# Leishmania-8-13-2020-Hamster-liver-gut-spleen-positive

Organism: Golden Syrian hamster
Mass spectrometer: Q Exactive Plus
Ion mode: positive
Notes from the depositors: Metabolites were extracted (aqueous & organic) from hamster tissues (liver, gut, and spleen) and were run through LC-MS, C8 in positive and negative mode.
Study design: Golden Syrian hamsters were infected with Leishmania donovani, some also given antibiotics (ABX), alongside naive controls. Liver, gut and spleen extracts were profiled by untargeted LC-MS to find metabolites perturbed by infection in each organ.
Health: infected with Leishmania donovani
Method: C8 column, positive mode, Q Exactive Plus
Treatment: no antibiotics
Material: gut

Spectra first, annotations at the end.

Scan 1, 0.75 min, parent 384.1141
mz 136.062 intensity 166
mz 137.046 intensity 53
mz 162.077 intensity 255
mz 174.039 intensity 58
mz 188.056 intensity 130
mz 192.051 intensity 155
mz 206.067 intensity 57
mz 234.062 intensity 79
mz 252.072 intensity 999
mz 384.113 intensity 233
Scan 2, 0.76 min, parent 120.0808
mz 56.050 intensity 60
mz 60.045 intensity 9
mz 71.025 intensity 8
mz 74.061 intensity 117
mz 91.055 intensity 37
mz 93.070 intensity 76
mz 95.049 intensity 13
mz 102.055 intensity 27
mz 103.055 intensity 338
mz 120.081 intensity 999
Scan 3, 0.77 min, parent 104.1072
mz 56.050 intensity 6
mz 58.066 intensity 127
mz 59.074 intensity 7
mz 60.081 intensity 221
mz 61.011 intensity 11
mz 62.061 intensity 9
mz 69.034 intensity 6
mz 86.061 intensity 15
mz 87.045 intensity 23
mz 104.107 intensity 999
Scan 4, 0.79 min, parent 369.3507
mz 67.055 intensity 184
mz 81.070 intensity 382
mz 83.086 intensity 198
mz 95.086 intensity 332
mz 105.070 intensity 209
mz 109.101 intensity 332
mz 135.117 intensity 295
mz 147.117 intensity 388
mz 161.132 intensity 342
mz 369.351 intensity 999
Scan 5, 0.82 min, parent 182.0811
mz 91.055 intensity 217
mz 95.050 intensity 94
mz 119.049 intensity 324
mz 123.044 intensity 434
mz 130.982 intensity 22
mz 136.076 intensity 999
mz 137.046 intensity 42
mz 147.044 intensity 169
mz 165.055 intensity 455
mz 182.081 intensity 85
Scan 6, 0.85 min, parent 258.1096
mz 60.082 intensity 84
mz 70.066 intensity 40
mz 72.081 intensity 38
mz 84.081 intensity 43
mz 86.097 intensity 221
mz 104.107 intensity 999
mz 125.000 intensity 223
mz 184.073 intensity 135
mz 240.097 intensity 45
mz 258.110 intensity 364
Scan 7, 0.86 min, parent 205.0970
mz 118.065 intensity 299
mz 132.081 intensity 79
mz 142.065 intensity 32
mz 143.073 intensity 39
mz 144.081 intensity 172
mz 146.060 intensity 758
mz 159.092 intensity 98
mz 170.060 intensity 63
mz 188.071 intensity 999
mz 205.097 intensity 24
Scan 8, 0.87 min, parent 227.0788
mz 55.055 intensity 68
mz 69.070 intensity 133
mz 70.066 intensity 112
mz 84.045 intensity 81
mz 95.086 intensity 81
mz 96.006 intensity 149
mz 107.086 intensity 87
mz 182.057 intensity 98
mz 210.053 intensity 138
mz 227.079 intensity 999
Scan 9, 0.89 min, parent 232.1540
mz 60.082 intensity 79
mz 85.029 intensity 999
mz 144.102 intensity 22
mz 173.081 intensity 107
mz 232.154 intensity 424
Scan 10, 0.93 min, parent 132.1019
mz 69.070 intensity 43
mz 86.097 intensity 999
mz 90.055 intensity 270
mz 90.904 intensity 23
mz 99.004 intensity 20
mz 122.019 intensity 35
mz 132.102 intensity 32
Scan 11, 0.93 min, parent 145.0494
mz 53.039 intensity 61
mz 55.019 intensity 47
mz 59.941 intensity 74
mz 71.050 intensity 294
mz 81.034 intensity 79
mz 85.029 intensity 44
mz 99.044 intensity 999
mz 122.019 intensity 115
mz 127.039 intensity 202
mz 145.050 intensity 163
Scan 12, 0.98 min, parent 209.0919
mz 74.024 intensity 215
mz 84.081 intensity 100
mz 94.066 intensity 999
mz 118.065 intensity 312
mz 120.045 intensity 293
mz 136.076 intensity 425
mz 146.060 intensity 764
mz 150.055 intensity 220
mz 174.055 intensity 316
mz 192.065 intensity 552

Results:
1 (384.1141): [M+H]+, C14H17N5O8, O=C(O)CC(Nc1ncnc2c1ncn2C1OC(CO)C(O)C1O)C(=O)O, S-N6-succinyladenosine [level 2]. Class: Nucleosides, nucleotides, and analogues / Purine nucleosides.
2 (120.0808): The ion is C8H10N+.
Peak assignments: 120.081 C8H10N+ precursor | 103.055 C8H7+ loss of NH3 | 93.070 C7H9+ loss of HCN | 91.055 C7H7+ loss of CH3N | 56.050 C3H6N+ loss of C5H4
3 (104.1072): Best structure, with high confidence: Choline, C[N+](C)(C)CCO (C5H14NO, [M]+). Likely class: Organonitrogen compounds.
Structure candidates for C5H14NO [M]+, most likely first: Choline, C[N+](C)(C)CCO 0.93 | not listed 0.07
Peak assignments: 104.107 C5H14NO+ precursor | 62.061 C2H8NO+ loss of C3H6 | 60.081 C3H10N+ protonated trimethylamine | 58.066 C3H8N+ dimethyliminium
4 (369.3507): The ion is best explained as C27H45+.
Peak assignments: 369.351 C27H45+ precursor | 161.132 C12H17+ | 147.117 C11H15+ | 135.117 C10H15+ | 109.101 C8H13+ | 105.070 C8H9+ | 95.086 C7H11+ | 83.086 C6H11+ | 81.070 C6H9+ | 67.055 C5H7+
5 (182.0811): The ion is C9H12NO3+.
Peak assignments: 182.081 C9H12NO3+ precursor | 165.055 C9H9O3+ loss of NH3 | 147.044 C9H7O2+ loss of H2O + NH3 | 136.076 C8H10NO+ loss of CH2O2 | 123.044 C7H7O2+ loss of C2H5NO | 119.049 C8H7O+ loss of CH5NO2 | 95.050 C6H7O+ loss of C3H5NO2 | 91.055 C7H7+ loss of C2H5NO3
6 (258.1096): C8H21NO6P, seen as [M]+. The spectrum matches Glycero-3-phosphocholine, C[N+](C)(C)CCOP(=O)(O)OCC(O)CO (MSI level 2). Isomers are not excluded.
Peak assignments: 258.110 C8H21NO6P+ precursor | 184.073 C5H15NO4P+ loss of C3H6O2 | 125.000 C2H6O4P+ loss of C6H15NO2 | 104.107 C5H14NO+ loss of C3H7O5P | 86.097 C5H12N+ loss of C3H9O6P | 60.082 C3H10N+ loss of C5H11O6P
7 (205.0970): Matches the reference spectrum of Tryptophan. Formula C11H12N2O2, ion [M+H]+, structure NC(Cc1c[nH]c2ccccc12)C(=O)O. Alternative with the same formula: O=C(O)CNCc1c[nH]c2ccccc12. Belongs to Organoheterocyclic compounds > Indoles and derivatives.
Peak assignments: 205.097 C11H13N2O2+ precursor | 188.071 C11H10NO2+ loss of NH3 | 170.060 C11H8NO+ loss of H2O + NH3 | 159.092 C10H11N2+ loss of CH2O2 | 146.060 C9H8NO+ loss of C2H5NO | 144.081 C10H10N+ loss of CH3NO2 | 142.065 C10H8N+ loss of CH5NO2 | 132.081 C9H10N+ loss of C2H3NO2 | 118.065 C8H8N+ loss of C3H5NO2
8 (227.0788): Ion C11H12N2NaO2+, likely [M+Na]+ of C11H12N2O2; structure open.
Structure candidates for C11H12N2O2 [M+Na]+, most likely first: Tryptophan, NC(Cc1c[nH]c2ccccc12)C(=O)O 0.31 | not listed 0.69
Peak assignments: 227.079 C11H12N2NaO2+ precursor | 210.053 C11H9NNaO2+ loss of NH3 | 182.057 C10H9NNaO+ loss of CH3NO | 107.086 C8H11+ loss of C3HN2NaO2 | 96.006 C2H3NNaO2+ loss of C9H9N | 95.086 C7H11+ loss of C4HN2NaO2 | 84.045 C4H6NO+ loss of C7H6NNaO | 70.066 C4H8N+ loss of C7H4NNaO2 | 69.070 C5H9+ loss of C6H3N2NaO2 | 55.055 C4H7+ loss of C7H5N2NaO2
9 (232.1540): CAR 4:0, C11H22NO4, [M]+ (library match). Class: acylcarnitine.
Peak assignments: 232.154 C11H22NO4+ precursor | 173.081 C8H13O4+ loss of C3H9N | 144.102 C7H14NO2+ loss of C4H8O2 | 85.029 C4H5O2+ loss of C7H17NO2 | 60.082 C3H10N+ loss of C8H12O4
10 (132.1019): Ion C6H14NO2+, likely [M+H]+ of C6H13NO2; structure open. Likely class: Carboxylic acids and derivatives.
Structure candidates for C6H13NO2 [M+H]+, most likely first: Leucine, CC(C)CC(N)C(=O)O 0.15 | Isoleucine, CCC(C)C(N)C(=O)O 0.13 | Norleucine, CCCCC(N)C(=O)O 0.03 | not listed 0.69
Peak assignments: 132.102 C6H14NO2+ precursor | 90.055 C3H8NO2+ loss of C3H6 | 86.097 C5H12N+ loss of CH2O2 | 69.070 C5H9+ loss of CH5NO2
11 (145.0494): The ion is C6H9O4+.
Peak assignments: 145.050 C6H9O4+ precursor | 127.039 C6H7O3+ loss of H2O | 99.044 C5H7O2+ loss of CH2O2 | 85.029 C4H5O2+ loss of C2H4O2 | 81.034 C5H5O+ loss of CH2O2 + H2O | 71.050 C4H7O+ loss of C2H2O3 | 55.019 C3H3O+ loss of C3H6O3 | 53.039 C4H5+ loss of C2H4O4
12 (209.0919): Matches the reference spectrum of Kynurenine. Formula C10H12N2O3, ion [M+H]+, structure Nc1ccccc1C(=O)CC(N)C(=O)O.
Peak assignments: 192.065 C10H10NO3+ loss of NH3 | 174.055 C10H8NO2+ loss of H2O + NH3 | 150.055 C8H8NO2+ loss of C2H5NO | 146.060 C9H8NO+ loss of CH5NO2 | 136.076 C8H10NO+ loss of C2H3NO2 | 120.045 C7H6NO+ loss of C3H7NO2 | 118.065 C8H8N+ loss of C2H5NO3 | 94.066 C6H8N+ loss of C4H5NO3 | 74.024 C2H4NO2+ loss of C8H9NO
